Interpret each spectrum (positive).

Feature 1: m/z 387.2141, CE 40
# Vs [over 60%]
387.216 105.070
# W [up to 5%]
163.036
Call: C21H32NaO5+; most likely C21H32O5 as [M+Na]+. No structure assigned. (p = 0.96). RT = 6.3 min.
Peaks: 387.216 C21H32NaO5+ precursor; 163.036 C7H8NaO3+; 105.070 C8H9+

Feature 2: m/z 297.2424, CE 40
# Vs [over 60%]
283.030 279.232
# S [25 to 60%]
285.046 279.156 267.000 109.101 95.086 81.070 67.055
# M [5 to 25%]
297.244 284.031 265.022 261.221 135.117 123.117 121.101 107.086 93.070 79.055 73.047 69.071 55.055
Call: Ion formula C18H33O3+; adduct and structure open. (p = 1.00). RT = 6.3 min.
Peaks: 297.244 C18H33O3+ precursor; 279.232 C18H31O2+ (loss of H2O); 261.221 C18H29O+ (loss of 2 H2O); 135.117 C10H15+; 123.117 C9H15+; 121.101 C9H13+; 109.101 C8H13+; 107.086 C8H11+; 95.086 C7H11+; 93.070 C7H9+; 81.070 C6H9+; 79.055 C6H7+; 69.071 C5H9+; 67.055 C5H7+; 55.055 C4H7+

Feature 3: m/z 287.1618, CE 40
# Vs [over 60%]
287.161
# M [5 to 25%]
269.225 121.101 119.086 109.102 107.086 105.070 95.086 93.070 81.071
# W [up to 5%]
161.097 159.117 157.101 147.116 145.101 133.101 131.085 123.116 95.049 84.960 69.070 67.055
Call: C16H24NaO3+; most likely C16H24O3 as [M+Na]+. No structure assigned. (p = 0.95). RT = 6.3 min.
Peaks: 287.161 C16H24NaO3+ precursor; 161.097 C11H13O+; 159.117 C12H15+; 157.101 C12H13+; 145.101 C11H13+; 133.101 C10H13+; 131.085 C10H11+; 123.116 C9H15+; 121.101 C9H13+; 119.086 C9H11+; 109.102 C8H13+; 107.086 C8H11+; 105.070 C8H9+; 95.086 C7H11+; 95.049 C6H7O+; 93.070 C7H9+; 81.071 C6H9+; 69.070 C5H9+; 67.055 C5H7+

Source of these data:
Sample origin: Triticum aestivum
Mass spectrometer: Thermo Q Exactive HF-X Orbitrap
Strain: Zhengmai 7698
Method: positive polarity, C18
Extract: 80% methanol
Material: grain
This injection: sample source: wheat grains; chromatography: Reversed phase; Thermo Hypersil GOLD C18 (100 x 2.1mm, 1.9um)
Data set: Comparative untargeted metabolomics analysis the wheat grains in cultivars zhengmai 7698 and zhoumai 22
